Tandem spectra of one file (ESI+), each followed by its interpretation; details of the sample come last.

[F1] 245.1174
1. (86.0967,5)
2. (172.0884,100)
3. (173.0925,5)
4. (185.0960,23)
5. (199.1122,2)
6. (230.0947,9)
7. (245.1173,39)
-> The ion is C15H17O3+. (p = 0.99). Eluted at 2.8 min.
Annotated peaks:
  172.0884: C12H12O+•
  185.0960: C13H13O+ (C2H4O2 lost)
  245.1173: C15H17O3+ precursor

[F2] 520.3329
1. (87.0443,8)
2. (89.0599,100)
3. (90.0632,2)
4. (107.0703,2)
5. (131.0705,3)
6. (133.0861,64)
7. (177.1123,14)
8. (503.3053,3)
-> Level 2: undecaethylene glycol | C22H46O12 | [M+NH4]+ | O(CCO)CCOCCOCCOCCOCCOCCOCCOCCOCCOCCO. Compound class: Organic oxygen compounds > Organooxygen compounds. Eluted at 2.9 min.
Annotated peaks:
  87.0443: C4H7O2+
  89.0599: C4H9O2+ (*CCOCCO)
  131.0705: C6H11O3+
  133.0861: C6H13O3+ (*CCOCCOCCO)
  177.1123: C8H17O4+ (*CCOCCOCCOCCO)
  503.3053: C22H47O12+ (NH3 lost)

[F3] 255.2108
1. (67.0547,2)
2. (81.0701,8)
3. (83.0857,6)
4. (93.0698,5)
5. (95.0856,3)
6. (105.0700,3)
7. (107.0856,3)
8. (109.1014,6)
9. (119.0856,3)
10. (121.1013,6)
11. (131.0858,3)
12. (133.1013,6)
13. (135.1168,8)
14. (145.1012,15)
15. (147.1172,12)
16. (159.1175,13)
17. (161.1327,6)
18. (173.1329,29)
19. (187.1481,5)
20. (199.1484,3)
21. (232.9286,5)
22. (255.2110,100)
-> The ion is C19H27+. Likely class: Steroids and steroid derivatives. (p = 1.00). Eluted at 2.9 min.
Annotated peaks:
  67.0547: C5H7+ (C14H20 lost)
  81.0701: C6H9+ (C13H18 lost)
  83.0857: C6H11+ (C13H16 lost)
  93.0698: C7H9+ (C12H18 lost)
  95.0856: C7H11+ (C12H16 lost)
  105.0700: C8H9+ (C11H18 lost)
  107.0856: C8H11+ (C11H16 lost)
  109.1014: C8H13+ (C11H14 lost)
  119.0856: C9H11+ (C10H16 lost)
  121.1013: C9H13+ (C10H14 lost)
  131.0858: C10H11+ (C9H16 lost)
  133.1013: C10H13+ (C9H14 lost)
  135.1168: C10H15+ (C9H12 lost)
  145.1012: C11H13+ (C8H14 lost)
  147.1172: C11H15+ (C8H12 lost)
  159.1175: C12H15+ (C7H12 lost)
  161.1327: C12H17+ (C7H10 lost)
  173.1329: C13H17+ (C6H10 lost)
  187.1481: C14H19+ (C5H8 lost)
  199.1484: C15H19+ (C4H8 lost)
  255.2110: C19H27+ precursor

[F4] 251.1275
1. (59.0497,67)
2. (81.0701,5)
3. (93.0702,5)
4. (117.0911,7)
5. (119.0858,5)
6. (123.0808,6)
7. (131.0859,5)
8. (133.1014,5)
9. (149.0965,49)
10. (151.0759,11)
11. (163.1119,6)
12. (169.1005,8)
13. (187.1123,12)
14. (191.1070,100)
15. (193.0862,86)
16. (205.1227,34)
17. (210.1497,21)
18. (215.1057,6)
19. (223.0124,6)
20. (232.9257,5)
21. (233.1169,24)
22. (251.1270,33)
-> Likely formula C14H18O4 ([M+H]+, ion C14H19O4+). (p = 0.90). Eluted at 2.9 min.
Annotated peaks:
  59.0497: C3H7O+ (C11H12O3 lost)
  81.0701: C6H9+ (C8H10O4 lost)
  93.0702: C7H9+ (C7H10O4 lost)
  117.0911: C6H13O2+ (C8H6O2 lost)
  119.0858: C9H11+ (C5H8O4 lost)
  123.0808: C8H11O+ (C6H8O3 lost)
  131.0859: C10H11+ (C4H8O4 lost)
  133.1014: C10H13+ (C4H6O4 lost)
  149.0965: C10H13O+ (C4H6O3 lost)
  151.0759: C9H11O2+ (C5H8O2 lost)
  163.1119: C11H15O+ (C3H4O3 lost)
  169.1005: C13H13+ (CH6O4 lost)
  187.1123: C13H15O+ (CH2O2 + H2O lost)
  191.1070: C12H15O2+ (C2H4O2 lost)
  193.0862: C11H13O3+ (C3H6O lost)
  205.1227: C13H17O2+ (CH2O2 lost)
  233.1169: C14H17O3+ (H2O lost)
  251.1270: C14H19O4+ precursor

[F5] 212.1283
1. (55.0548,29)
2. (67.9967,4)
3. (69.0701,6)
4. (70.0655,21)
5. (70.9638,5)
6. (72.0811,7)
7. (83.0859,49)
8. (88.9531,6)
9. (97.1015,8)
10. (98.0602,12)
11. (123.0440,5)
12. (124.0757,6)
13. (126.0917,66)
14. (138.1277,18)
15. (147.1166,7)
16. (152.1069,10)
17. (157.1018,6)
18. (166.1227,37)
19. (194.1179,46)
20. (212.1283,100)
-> Likely formula C11H17NO3 ([M+H]+, ion C11H18NO3+). (p = 0.83). Eluted at 2.9 min.
Annotated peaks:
  55.0548: C4H7+ (C7H11NO3 lost)
  69.0701: C5H9+ (C6H9NO3 lost)
  70.0655: C4H8N+ (C7H10O3 lost)
  72.0811: C4H10N+ (C7H8O3 lost)
  83.0859: C6H11+ (C5H7NO3 lost)
  97.1015: C7H13+ (C4H5NO3 lost)
  98.0602: C5H8NO+ (C6H10O2 lost)
  123.0440: C7H7O2+ (C4H11NO lost)
  124.0757: C7H10NO+ (C4H8O2 lost)
  126.0917: C7H12NO+ (C4H6O2 lost)
  138.1277: C9H16N+ (C2H2O3 lost)
  152.1069: C9H14NO+ (C2H4O2 lost)
  166.1227: C10H16NO+ (CH2O2 lost)
  194.1179: C11H16NO2+ (H2O lost)
  212.1283: C11H18NO3+ precursor

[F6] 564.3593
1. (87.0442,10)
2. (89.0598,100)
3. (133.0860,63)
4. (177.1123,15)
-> Level 2: dodecaethylene glycol | C24H50O13 | [M+NH4]+ | OCCOCCOCCOCCOCCOCCOCCOCCOCCOCCOCCOCCO. Class: Organic oxygen compounds > Organooxygen compounds. Eluted at 3.0 min.
Annotated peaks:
  87.0442: C4H7O2+
  89.0598: C4H9O2+ (*CCOCCO)
  133.0860: C6H13O3+ (*CCOCCOCCO)
  177.1123: C8H17O4+ (*CCOCCOCCOCCO)

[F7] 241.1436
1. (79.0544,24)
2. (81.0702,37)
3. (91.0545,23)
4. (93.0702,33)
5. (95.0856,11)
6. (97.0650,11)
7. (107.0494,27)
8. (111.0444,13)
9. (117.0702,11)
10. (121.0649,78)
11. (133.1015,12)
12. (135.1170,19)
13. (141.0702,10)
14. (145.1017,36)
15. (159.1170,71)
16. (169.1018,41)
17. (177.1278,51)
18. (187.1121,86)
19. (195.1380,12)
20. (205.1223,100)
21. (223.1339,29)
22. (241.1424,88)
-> Likely formula C13H20O4 ([M+H]+, ion C13H21O4+). (p = 0.80). Eluted at 3.0 min.
Annotated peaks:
  79.0544: C6H7+ (C7H14O4 lost)
  81.0702: C6H9+ (C7H12O4 lost)
  91.0545: C7H7+ (C6H14O4 lost)
  93.0702: C7H9+ (C6H12O4 lost)
  95.0856: C7H11+ (C6H10O4 lost)
  97.0650: C6H9O+ (C7H12O3 lost)
  107.0494: C7H7O+ (C6H14O3 lost)
  111.0444: C6H7O2+ (C7H14O2 lost)
  117.0702: C9H9+ (C4H12O4 lost)
  121.0649: C8H9O+ (C5H12O3 lost)
  133.1015: C10H13+ (C3H8O4 lost)
  135.1170: C10H15+ (C3H6O4 lost)
  141.0702: C11H9+ (C2H12O4 lost)
  145.1017: C11H13+ (C2H8O4 lost)
  159.1170: C12H15+ (CH6O4 lost)
  169.1018: C13H13+ (H8O4 lost)
  177.1278: C12H17O+ (CH2O2 + H2O lost)
  187.1121: C13H15O+ (3 H2O lost)
  195.1380: C12H19O2+ (CH2O2 lost)
  205.1223: C13H17O2+ (2 H2O lost)
  223.1339: C13H19O3+ (H2O lost)
  241.1424: C13H21O4+ precursor

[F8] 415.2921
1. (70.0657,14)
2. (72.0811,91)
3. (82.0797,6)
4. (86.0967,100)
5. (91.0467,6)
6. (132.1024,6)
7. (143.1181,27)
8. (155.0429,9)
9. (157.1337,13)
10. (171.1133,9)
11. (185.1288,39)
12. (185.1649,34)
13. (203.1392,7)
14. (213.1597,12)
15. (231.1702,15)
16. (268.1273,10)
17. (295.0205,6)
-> Likely formula C20H38N4O5 ([M+H]+, ion C20H39N4O5+). Likely class: Polypeptides. (p = 0.95). Eluted at 3.0 min.
Annotated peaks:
  70.0657: C4H8N+
  72.0811: C4H10N+
  86.0967: C5H12N+
  132.1024: C6H14NO2+
  143.1181: C7H15N2O+
  157.1337: C8H17N2O+
  171.1133: C8H15N2O2+
  185.1288: C9H17N2O2+
  185.1649: C10H21N2O+
  203.1392: C9H19N2O3+
  213.1597: C11H21N2O2+
  231.1702: C11H23N2O3+ (C9H16N2O2 lost)

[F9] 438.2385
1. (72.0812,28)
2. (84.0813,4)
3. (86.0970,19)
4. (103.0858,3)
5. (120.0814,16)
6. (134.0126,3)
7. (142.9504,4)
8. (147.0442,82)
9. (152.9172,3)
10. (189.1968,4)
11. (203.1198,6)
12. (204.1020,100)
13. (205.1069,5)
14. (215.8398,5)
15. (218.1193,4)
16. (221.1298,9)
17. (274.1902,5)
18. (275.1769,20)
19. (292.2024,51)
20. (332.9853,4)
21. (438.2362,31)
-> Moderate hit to Dicoumaroyl Spermidine, O=C(C=Cc1ccc(O)cc1)NCCCCNCCCNC(=O)C=Cc1ccc(O)cc1; C25H31N3O4 as [M+H]+. The formula is firmer than the structure. Belongs to Benzene and substituted derivatives. Eluted at 3.0 min.
Annotated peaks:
  72.0812: C4H10N+
  147.0442: C9H7O2+
  204.1020: C12H14NO2+
  275.1769: C16H23N2O2+ (C9H9NO2 lost)
  292.2024: C16H26N3O2+ (C9H6O2 lost)
  438.2362: C25H32N3O4+ precursor

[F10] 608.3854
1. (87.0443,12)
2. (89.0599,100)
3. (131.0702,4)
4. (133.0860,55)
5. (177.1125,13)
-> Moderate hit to HO-PEG13-OH, OCCOCCOCCOCCOCCOCCOCCOCCOCCOCCOCCOCCOCCO; C26H54O14 as [M+NH4]+. The formula is firmer than the structure. Eluted at 3.0 min.
Annotated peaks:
  87.0443: C4H7O2+
  89.0599: C4H9O2+
  133.0860: C6H13O3+
  177.1125: C8H17O4+

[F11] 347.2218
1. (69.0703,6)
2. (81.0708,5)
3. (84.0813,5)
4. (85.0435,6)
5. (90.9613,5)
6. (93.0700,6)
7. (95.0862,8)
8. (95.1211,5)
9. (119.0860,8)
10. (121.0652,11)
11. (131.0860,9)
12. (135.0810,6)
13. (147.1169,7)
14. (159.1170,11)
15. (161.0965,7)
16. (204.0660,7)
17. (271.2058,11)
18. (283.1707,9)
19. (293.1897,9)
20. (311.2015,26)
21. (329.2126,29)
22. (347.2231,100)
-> C21H31O4+ fits the precursor and fragments; [M+H]+ of C21H30O4. Structure not assigned. Eluted at 3.0 min.
Annotated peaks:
  69.0703: C5H9+
  81.0708: C6H9+
  93.0700: C7H9+
  95.0862: C7H11+
  119.0860: C9H11+
  121.0652: C8H9O+
  131.0860: C10H11+
  135.0810: C9H11O+
  147.1169: C11H15+
  159.1170: C12H15+ (C9H16O4 lost)
  161.0965: C11H13O+ (C10H18O3 lost)
  271.2058: C19H27O+ (C2H4O3 lost)
  283.1707: C19H23O2+ (C2H8O2 lost)
  293.1897: C21H25O+ (3 H2O lost)
  311.2015: C21H27O2+ (2 H2O lost)
  329.2126: C21H29O3+ (H2O lost)
  347.2231: C21H31O4+ precursor

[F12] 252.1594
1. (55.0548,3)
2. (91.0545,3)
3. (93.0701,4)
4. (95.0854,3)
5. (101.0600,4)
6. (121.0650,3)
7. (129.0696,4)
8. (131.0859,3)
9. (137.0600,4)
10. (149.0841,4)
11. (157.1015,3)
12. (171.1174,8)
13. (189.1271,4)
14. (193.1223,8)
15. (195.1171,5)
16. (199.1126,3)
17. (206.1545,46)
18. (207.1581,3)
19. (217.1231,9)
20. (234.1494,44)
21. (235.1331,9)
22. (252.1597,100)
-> The ion is C14H22NO3+. (p = 0.99). Eluted at 3.0 min.
Annotated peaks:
  55.0548: C4H7+ (C10H15NO3 lost)
  91.0545: C7H7+ (C7H15NO3 lost)
  93.0701: C7H9+ (C7H13NO3 lost)
  95.0854: C7H11+ (C7H11NO3 lost)
  101.0600: C5H9O2+ (C9H13NO lost)
  121.0650: C8H9O+ (C6H13NO2 lost)
  129.0696: C10H9+ (C4H13NO3 lost)
  131.0859: C10H11+ (C4H11NO3 lost)
  137.0600: C8H9O2+ (C6H13NO lost)
  157.1015: C12H13+ (C2H9NO3 lost)
  171.1174: C13H15+ (CH7NO3 lost)
  189.1271: C13H17O+ (CH5NO2 lost)
  193.1223: C12H17O2+ (C2H5NO lost)
  199.1126: C14H15O+ (2 H2O + NH3 lost)
  206.1545: C13H20NO+ (CH2O2 lost)
  217.1231: C14H17O2+ (H2O + NH3 lost)
  234.1494: C14H20NO2+ (H2O lost)
  235.1331: C14H19O3+ (NH3 lost)
  252.1597: C14H22NO3+ precursor

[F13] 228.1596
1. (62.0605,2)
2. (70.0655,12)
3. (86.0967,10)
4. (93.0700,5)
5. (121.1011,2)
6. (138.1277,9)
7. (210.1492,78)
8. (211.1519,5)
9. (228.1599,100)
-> The ion is C12H22NO3+. (p = 0.99). Eluted at 3.1 min.
Annotated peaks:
  70.0655: C4H8N+ (C8H14O3 lost)
  86.0967: C5H12N+ (C7H10O3 lost)
  93.0700: C7H9+ (C5H13NO3 lost)
  138.1277: C9H16N+ (C3H6O3 lost)
  210.1492: C12H20NO2+ (H2O lost)
  228.1599: C12H22NO3+ precursor

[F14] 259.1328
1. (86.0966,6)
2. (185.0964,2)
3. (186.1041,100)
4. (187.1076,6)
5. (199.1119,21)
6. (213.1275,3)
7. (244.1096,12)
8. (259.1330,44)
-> The ion is C16H19O3+. (p = 0.99). Eluted at 3.1 min.
Annotated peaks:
  186.1041: C13H14O+•
  199.1119: C14H15O+ (C2H4O2 lost)
  244.1096: C15H16O3+•
  259.1330: C16H19O3+ precursor

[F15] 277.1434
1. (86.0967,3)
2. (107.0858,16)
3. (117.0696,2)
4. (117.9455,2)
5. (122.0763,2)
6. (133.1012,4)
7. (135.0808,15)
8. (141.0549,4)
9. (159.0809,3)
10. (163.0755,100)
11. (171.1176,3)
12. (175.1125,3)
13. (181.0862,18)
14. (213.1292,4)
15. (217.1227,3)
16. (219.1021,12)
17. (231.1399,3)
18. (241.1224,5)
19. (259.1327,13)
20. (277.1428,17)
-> The ion is C16H21O4+. (p = 1.00). Eluted at 3.1 min.
Annotated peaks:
  107.0858: C8H11+ (C8H10O4 lost)
  135.0808: C9H11O+ (C7H10O3 lost)
  163.0755: C10H11O2+ (C6H10O2 lost)
  181.0862: C10H13O3+ (C6H8O lost)
  219.1021: C13H15O3+ (C3H6O lost)
  241.1224: C16H17O2+ (2 H2O lost)
  259.1327: C16H19O3+ (H2O lost)
  277.1428: C16H21O4+ precursor

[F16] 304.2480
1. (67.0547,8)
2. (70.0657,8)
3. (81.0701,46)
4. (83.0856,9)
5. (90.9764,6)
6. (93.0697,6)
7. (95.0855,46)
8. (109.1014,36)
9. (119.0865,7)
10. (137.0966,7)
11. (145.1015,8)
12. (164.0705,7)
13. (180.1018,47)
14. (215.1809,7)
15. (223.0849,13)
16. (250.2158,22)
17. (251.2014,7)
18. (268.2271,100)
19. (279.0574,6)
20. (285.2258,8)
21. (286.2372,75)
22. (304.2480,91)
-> Likely formula C16H33NO4 ([M+H]+, ion C16H34NO4+). (p = 0.95). Eluted at 3.1 min.
Annotated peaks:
  67.0547: C5H7+
  70.0657: C4H8N+
  81.0701: C6H9+
  83.0856: C6H11+
  93.0697: C7H9+
  95.0855: C7H11+
  109.1014: C8H13+ (C8H21NO4 lost)
  119.0865: C9H11+ (C7H23NO4 lost)
  137.0966: C9H13O+ (C7H21NO3 lost)
  145.1015: C11H13+ (C5H21NO4 lost)
  250.2158: C16H28NO+ (3 H2O lost)
  251.2014: C16H27O2+ (2 H2O + NH3 lost)
  268.2271: C16H30NO2+ (2 H2O lost)
  286.2372: C16H32NO3+ (H2O lost)
  304.2480: C16H34NO4+ precursor

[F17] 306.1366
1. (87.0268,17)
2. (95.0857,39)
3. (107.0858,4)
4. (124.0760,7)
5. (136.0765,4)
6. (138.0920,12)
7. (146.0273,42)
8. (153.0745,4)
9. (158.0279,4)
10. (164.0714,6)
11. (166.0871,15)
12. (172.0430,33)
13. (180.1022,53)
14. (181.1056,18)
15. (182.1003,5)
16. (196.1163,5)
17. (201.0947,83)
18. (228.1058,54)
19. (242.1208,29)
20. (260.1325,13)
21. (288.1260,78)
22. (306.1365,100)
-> Likely formula C13H23NO5S ([M+H]+, ion C13H24NO5S+). Likely class: Carboxylic acids and derivatives. (p = 0.98). Eluted at 3.2 min.
Annotated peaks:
  87.0268: C4H7S+
  95.0857: C7H11+
  107.0858: C8H11+ (C5H13NO5S lost)
  124.0760: C7H10NO+ (C6H14O4S lost)
  136.0765: C8H10NO+ (C5H14O4S lost)
  138.0920: C8H12NO+ (C5H12O4S lost)
  146.0273: C5H8NO2S+ (C8H16O3 lost)
  158.0279: C6H8NO2S+ (C7H16O3 lost)
  164.0714: C9H10NO2+ (C4H14O3S lost)
  166.0871: C9H12NO2+ (C4H12O3S lost)
  172.0430: C7H10NO2S+ (C6H14O3 lost)
  180.1022: C10H14NO2+ (C3H10O3S lost)
  182.1003: C10H16NS+ (C3H8O5 lost)
  196.1163: C11H18NS+ (C2H6O5 lost)
  201.0947: C10H17O2S+ (C3H7NO3 lost)
  228.1058: C11H18NO2S+ (C2H6O3 lost)
  242.1208: C12H20NO2S+ (CH2O2 + H2O lost)
  260.1325: C12H22NO3S+ (CH2O2 lost)
  288.1260: C13H22NO4S+ (H2O lost)
  306.1365: C13H24NO5S+ precursor

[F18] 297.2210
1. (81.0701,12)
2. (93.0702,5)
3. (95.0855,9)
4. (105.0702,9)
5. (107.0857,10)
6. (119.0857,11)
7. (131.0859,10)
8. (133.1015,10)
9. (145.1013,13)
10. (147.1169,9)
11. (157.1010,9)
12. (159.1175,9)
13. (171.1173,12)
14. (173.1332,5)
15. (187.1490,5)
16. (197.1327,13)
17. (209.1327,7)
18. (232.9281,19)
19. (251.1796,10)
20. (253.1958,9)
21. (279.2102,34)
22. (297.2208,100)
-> The ion is C21H29O+. This ion alone may not settle the call. (p = 0.98). Eluted at 3.2 min.
Annotated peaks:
  81.0701: C6H9+
  93.0702: C7H9+
  95.0855: C7H11+
  105.0702: C8H9+ (C13H20O lost)
  107.0857: C8H11+ (C13H18O lost)
  119.0857: C9H11+ (C12H18O lost)
  131.0859: C10H11+ (C11H18O lost)
  133.1015: C10H13+ (C11H16O lost)
  145.1013: C11H13+ (C10H16O lost)
  147.1169: C11H15+ (C10H14O lost)
  157.1010: C12H13+ (C9H16O lost)
  159.1175: C12H15+ (C9H14O lost)
  171.1173: C13H15+ (C8H14O lost)
  173.1332: C13H17+ (C8H12O lost)
  187.1490: C14H19+ (C7H10O lost)
  197.1327: C15H17+ (C6H12O lost)
  209.1327: C16H17+ (C5H12O lost)
  251.1796: C19H23+ (C2H6O lost)
  253.1958: C19H25+ (C2H4O lost)
  279.2102: C21H27+ (H2O lost)
  297.2208: C21H29O+ precursor

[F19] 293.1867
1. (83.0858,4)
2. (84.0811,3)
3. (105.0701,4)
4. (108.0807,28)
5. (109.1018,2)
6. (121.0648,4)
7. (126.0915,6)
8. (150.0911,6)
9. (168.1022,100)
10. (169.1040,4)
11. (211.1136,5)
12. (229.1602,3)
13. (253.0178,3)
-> The ion is C16H25N2O3+. (p = 0.98). Eluted at 3.2 min.
Annotated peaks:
  105.0701: C8H9+ (C8H16N2O3 lost)
  108.0807: C7H10N+ (C9H15NO3 lost)
  121.0648: C8H9O+ (C8H16N2O2 lost)
  126.0915: C7H12NO+ (C9H13NO2 lost)
  150.0911: C9H12NO+ (C7H13NO2 lost)
  168.1022: C9H14NO2+ (C7H11NO lost)

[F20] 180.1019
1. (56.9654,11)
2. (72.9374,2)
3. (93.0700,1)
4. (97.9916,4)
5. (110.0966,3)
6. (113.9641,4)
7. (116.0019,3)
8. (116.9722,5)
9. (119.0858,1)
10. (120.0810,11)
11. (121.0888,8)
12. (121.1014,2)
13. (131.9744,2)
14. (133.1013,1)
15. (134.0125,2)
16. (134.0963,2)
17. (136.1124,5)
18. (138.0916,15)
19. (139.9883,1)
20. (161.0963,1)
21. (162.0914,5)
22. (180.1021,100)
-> The ion is C10H14NO2+. (p = 0.99). Eluted at 3.2 min.
Annotated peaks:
  93.0700: C7H9+ (C3H5NO2 lost)
  110.0966: C7H12N+ (C3H2O2 lost)
  119.0858: C9H11+ (CH3NO2 lost)
  120.0810: C8H10N+ (C2H4O2 lost)
  121.0888: C8H11N+•
  121.1014: C9H13+ (CHNO2 lost)
  134.0963: C9H12N+ (CH2O2 lost)
  136.1124: C9H14N+ (CO2 lost)
  138.0916: C8H12NO+ (C2H2O lost)
  162.0914: C10H12NO+ (H2O lost)
  180.1021: C10H14NO2+ precursor

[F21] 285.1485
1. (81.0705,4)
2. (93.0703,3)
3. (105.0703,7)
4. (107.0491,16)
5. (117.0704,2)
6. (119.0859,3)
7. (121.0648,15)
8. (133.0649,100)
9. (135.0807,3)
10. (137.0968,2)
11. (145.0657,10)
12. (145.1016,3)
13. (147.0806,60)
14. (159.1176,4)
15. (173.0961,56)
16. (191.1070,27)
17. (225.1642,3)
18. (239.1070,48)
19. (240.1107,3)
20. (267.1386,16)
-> The ion is C18H21O3+. (p = 1.00). Eluted at 3.2 min.
Annotated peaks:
  105.0703: C8H9+ (C10H12O3 lost)
  107.0491: C7H7O+ (C11H14O2 lost)
  121.0648: C8H9O+ (C10H12O2 lost)
  133.0649: C9H9O+ (C9H12O2 lost)
  145.0657: C10H9O+ (C8H12O2 lost)
  147.0806: C10H11O+ (C8H10O2 lost)
  159.1176: C12H15+ (C6H6O3 lost)
  173.0961: C12H13O+ (C6H8O2 lost)
  191.1070: C12H15O2+ (C6H6O lost)
  239.1070: C16H15O2+ (C2H6O lost)
  267.1386: C18H19O2+ (H2O lost)

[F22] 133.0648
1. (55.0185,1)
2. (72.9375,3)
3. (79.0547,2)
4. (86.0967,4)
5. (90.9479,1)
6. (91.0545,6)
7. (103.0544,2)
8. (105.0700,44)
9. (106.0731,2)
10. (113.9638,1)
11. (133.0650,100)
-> The ion is C9H9O+. (p = 1.00). Eluted at 3.2 min.
Annotated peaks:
  79.0547: C6H7+ (C3H2O lost)
  91.0545: C7H7+ (C2H2O lost)
  103.0544: C8H7+ (CH2O lost)
  105.0700: C8H9+ (CO lost)
  133.0650: C9H9O+ precursor

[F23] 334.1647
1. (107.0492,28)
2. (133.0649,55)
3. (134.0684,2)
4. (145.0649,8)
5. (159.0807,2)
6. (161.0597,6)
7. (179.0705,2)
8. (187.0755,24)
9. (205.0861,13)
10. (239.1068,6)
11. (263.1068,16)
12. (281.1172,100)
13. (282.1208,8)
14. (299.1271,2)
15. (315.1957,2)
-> Likely formula C18H20O5 ([M+NH4]+, ion C18H24NO5+). (p = 0.99). Eluted at 3.3 min.
Annotated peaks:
  107.0492: C7H7O+
  133.0649: C9H9O+
  145.0649: C10H9O+ (C8H15NO4 lost)
  161.0597: C10H9O2+ (C8H15NO3 lost)
  187.0755: C12H11O2+ (C6H13NO3 lost)
  205.0861: C12H13O3+ (C6H11NO2 lost)
  239.1068: C16H15O2+ (C2H9NO3 lost)
  263.1068: C18H15O2+ (H9NO3 lost)
  281.1172: C18H17O3+ (2 H2O + NH3 lost)

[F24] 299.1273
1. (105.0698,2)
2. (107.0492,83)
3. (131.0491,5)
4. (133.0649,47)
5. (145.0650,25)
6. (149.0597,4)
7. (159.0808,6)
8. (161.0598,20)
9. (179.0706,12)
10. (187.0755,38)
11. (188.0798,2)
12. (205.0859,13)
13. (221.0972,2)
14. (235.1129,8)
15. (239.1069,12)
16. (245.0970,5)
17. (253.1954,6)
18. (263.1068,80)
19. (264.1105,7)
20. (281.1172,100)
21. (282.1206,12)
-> Neutral formula C18H18O4 ([M+H]+); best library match Enterolactone, SMILES O=C1OCC(Cc2cccc(O)c2)C1Cc1cccc(O)c1. Class: Furanoid lignans. Eluted at 3.3 min.
Annotated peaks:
  107.0492: C7H7O+ (*Cc1cccc(O)c1)
  133.0649: C9H9O+ (C9H10O3 lost)
  145.0650: C10H9O+ (C8H10O3 lost)
  149.0597: C9H9O2+ (C9H10O2 lost)
  159.0808: C11H11O+ (C7H8O3 lost)
  161.0598: C10H9O2+ (C8H10O2 lost)
  179.0706: C10H11O3+ (C8H8O lost)
  187.0755: C12H11O2+ (C6H8O2 lost)
  205.0859: C12H13O3+ (C6H6O lost)
  235.1129: C17H15O+ (CH2O2 + H2O lost)
  239.1069: C16H15O2+ (C2H4O2 lost)
  263.1068: C18H15O2+ (2 H2O lost)
  281.1172: C18H17O3+ (H2O lost)

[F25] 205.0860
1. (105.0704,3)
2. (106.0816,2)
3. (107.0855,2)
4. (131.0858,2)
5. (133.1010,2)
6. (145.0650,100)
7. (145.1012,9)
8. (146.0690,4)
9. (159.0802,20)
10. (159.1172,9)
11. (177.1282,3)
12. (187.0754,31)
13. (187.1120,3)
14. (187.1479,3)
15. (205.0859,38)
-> The ion is C12H13O3+. (p = 1.00). Eluted at 3.3 min.
Annotated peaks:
  145.0650: C10H9O+ (C2H4O2 lost)
  159.0802: C11H11O+ (CH2O2 lost)
  187.0754: C12H11O2+ (H2O lost)
  205.0859: C12H13O3+ precursor

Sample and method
Organism: Rattus norvegicus
MS platform: Q Exactive
Preparation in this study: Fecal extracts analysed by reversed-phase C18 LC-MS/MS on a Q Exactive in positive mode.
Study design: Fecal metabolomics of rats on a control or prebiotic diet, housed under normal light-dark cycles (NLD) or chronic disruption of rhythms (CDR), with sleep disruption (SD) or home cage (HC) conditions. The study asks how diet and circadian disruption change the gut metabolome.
Treatment: prebiotic diet
Setting: chronic disruption of rhythms
Material: feces
Study: ONR Primary - Rat - fecal
Accession: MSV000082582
